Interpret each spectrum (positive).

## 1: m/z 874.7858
strong (>30%): 577.5112 [C36H67NO4+•] 576.5075 605.5413 [C38H71NO4+•] 604.5377 [C38H70NO4+]
medium (5-30%): 575.5090 [C37H67O4+] 603.5327 579.5287 602.5275 578.5262 265.2552 [C18H33O+] 266.2575 123.1178 [C9H15+] 111.1177 [C8H15+] 694.2743 121.1020 [C9H13+] 296.3493 448.7218 137.1332 [C10H17+] 97.1020 [C7H13+] 136.1213 352.8951 482.1134 95.0863 [C7H11+] 69.0704 [C5H9+] 725.5322 267.2610 423.8696 753.9694
-> Ion formula C55H104NO6+; adduct and structure open. Retention 19.5 min.

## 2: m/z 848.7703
strong (>30%): 550.4923 604.5391 549.4890 576.5073 578.5232
medium (5-30%): 577.5239 [C37H69O4+] 265.2551 [C18H33O+] 575.5088 [C37H67O4+] 603.5382 [C39H71O4+] 83.0862 [C6H11+] 95.0865 [C7H11+] 680.5576 211.2074 [C14H27O+] 346.8958 237.1989 578.7980 150.1367 264.0801 152.0151 442.0055 111.1177 [C8H15+] 338.9331 123.1176 [C9H15+] 328.1991
-> triacylglycerol; TG 50:2; C53H98O6; [M+NH4]+. Retention 19.5 min.

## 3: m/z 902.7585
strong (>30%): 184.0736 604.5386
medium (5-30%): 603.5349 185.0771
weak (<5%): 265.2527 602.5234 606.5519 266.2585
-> Lipid: PC 44:0 (C52H104NO8P, [M+H]+). Retention 19.6 min.

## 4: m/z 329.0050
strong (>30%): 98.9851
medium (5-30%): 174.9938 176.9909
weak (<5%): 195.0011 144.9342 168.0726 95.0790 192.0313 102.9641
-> No confident match or formula. Retention 19.8 min.

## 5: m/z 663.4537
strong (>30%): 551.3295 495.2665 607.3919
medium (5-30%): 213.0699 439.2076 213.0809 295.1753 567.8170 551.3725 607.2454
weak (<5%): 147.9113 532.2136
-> No confident match or formula. Retention 20.0 min.

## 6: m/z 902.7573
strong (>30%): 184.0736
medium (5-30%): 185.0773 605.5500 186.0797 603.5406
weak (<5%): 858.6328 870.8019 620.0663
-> Fragments are those of a phosphatidylcholine. Mass fits PC 44:0, C52H104NO8P, as [M+H]+. Retention 20.0 min.

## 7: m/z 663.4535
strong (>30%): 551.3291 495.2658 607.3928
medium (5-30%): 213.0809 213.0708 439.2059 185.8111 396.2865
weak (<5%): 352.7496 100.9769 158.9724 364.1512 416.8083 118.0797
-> No annotation. Retention 20.2 min.

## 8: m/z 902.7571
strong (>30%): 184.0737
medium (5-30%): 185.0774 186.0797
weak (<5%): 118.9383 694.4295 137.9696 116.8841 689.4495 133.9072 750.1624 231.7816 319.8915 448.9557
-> Lipid: PC 44:0 (C52H104NO8P, [M+H]+). Retention 20.7 min.

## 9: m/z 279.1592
strong (>30%): 149.0249 [C8H5O3+]
medium (5-30%): 57.0705 [C4H9+] 182.1328 68.0569 122.1089 55.9504
-> C16H23O4+; most likely C16H22O4 as [M+H]+. No structure assigned. Retention 20.9 min.
Chance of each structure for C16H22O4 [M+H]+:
  30% Dibutyl phthalate, CCCCOC(=O)c1ccccc1C(=O)OCCCC
  16% Diisobutyl phthalate, CC(C)COC(=O)c1ccccc1C(=O)OCC(C)C
  5% MEHP, CCCCC(CC)COC(=O)c1ccccc1C(=O)O
  49% other

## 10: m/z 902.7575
strong (>30%): 184.0737 [C9H12O4+•]
medium (5-30%): 185.0770
weak (<5%): 186.0796 104.0686 839.1415 679.6511 309.2200 196.8454 363.8684 495.5103 680.3174 187.0768 117.0651 315.8749
-> Level 3: PC 44:0 | C52H104NO8P | [M+H]+. Retention 21.0 min.

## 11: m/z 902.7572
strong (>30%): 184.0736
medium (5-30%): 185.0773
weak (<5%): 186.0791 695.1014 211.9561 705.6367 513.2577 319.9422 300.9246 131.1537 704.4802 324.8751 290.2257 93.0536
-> [M+H]+ of PC 44:0, C52H104NO8P (rule-based lipid annotation). Retention 21.2 min.

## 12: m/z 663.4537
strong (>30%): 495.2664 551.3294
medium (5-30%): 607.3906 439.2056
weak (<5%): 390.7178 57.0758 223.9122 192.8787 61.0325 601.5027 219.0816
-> Unassigned. Retention 21.5 min.

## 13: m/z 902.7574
strong (>30%): 184.0753 [C5H15NO4P+]
medium (5-30%): 185.0773 186.0796
weak (<5%): 886.7170 816.9122 572.9966 310.8459 598.9860 684.3650 142.1001 76.0187 85.9556
-> phosphatidylcholine; PC 44:0; C52H104NO8P; [M+H]+. Retention 21.7 min.

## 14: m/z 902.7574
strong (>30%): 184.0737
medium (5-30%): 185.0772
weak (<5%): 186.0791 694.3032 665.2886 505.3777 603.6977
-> PC 44:0, C52H104NO8P, [M+H]+; phosphatidylcholine by its class-specific fragments. Retention 21.9 min.

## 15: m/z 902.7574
strong (>30%): 184.0737 [C9H12O4+•]
medium (5-30%): 185.0771 210.7755
weak (<5%): 186.0794 169.0936 748.3357 86.1089 494.1867 125.8994 363.3072 195.9460
-> phosphatidylcholine; PC 44:0; C52H104NO8P; [M+H]+. Retention 22.1 min.

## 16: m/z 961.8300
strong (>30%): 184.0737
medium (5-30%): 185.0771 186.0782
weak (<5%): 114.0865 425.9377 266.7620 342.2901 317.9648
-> Not annotated. Retention 22.1 min.

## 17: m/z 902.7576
strong (>30%): 184.0737 [C9H12O4+•]
medium (5-30%): 185.0772 186.0788
weak (<5%): 86.0969 [C5H12N+] 368.4432 546.2996 396.4391 210.0417 550.0573 220.2225 63.0916
-> Level 3: PC 44:0 | C52H104NO8P | [M+H]+. Retention 22.4 min.

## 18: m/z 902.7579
strong (>30%): 184.0737 [C9H12O4+•]
medium (5-30%): 185.0771
weak (<5%): 186.0792 717.7738 573.2836 204.8709 167.8014
-> Level 3: PC 44:0 | C52H104NO8P | [M+H]+. Retention 22.6 min.

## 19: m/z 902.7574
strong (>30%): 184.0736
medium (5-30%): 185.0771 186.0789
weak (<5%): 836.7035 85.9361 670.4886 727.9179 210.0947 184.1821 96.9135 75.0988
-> [M+H]+ of PC 44:0, C52H104NO8P (rule-based lipid annotation). Retention 22.9 min.

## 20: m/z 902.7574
strong (>30%): 184.0737 [C9H12O4+•]
medium (5-30%): 185.0773
weak (<5%): 186.0794 849.9888 297.3511 294.3316 292.3607 139.8917 91.0940 73.9866 113.9207
-> [M+H]+ of PC 44:0, C52H104NO8P (rule-based lipid annotation). Retention 23.1 min.

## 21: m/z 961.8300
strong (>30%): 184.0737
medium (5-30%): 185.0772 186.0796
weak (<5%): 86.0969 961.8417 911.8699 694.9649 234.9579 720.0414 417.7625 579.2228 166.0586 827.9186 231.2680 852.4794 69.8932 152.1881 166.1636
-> Unknown. Retention 23.2 min.

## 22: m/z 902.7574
strong (>30%): 184.0737 [C9H12O4+•]
medium (5-30%): 185.0791
weak (<5%): 342.7460 651.2673 151.8363 119.0025 186.0809 104.8921 110.0366
-> Level 3: PC 44:0 | C52H104NO8P | [M+H]+. Retention 23.3 min.

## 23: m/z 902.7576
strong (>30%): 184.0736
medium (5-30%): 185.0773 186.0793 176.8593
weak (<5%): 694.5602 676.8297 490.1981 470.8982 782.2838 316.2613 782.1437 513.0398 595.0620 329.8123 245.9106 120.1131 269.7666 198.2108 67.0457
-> Lipid: PC 44:0 (C52H104NO8P, [M+H]+). Retention 23.8 min.

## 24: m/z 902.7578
strong (>30%): 184.0737
medium (5-30%): 185.0769 605.5457 604.5431 186.0792 774.4362
weak (<5%): 517.1592 274.9190 153.1139 86.0968 [C5H12N+] 704.4728 890.1746 257.7706 640.0475 72.9402 824.8836
-> [M+H]+ of PC 44:0, C52H104NO8P (rule-based lipid annotation). Retention 24.0 min.

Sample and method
Organism: Komagataella phaffii
Mass spectrometer: Q Exactive HF
Study design: Lipidomics of the yeast Komagataella phaffii by reverse-phase LC-MS/MS in positive ion mode. The runs appear to be replicate injections or cultures of one condition, so no group comparison is defined.
Method: reverse phase C18 (HSS T3), positive mode, Q Exactive HF
Extract: lipid extract
Data set: Komagataella phaffii lipids RP 27min
Tags: yeast, RP, lipids
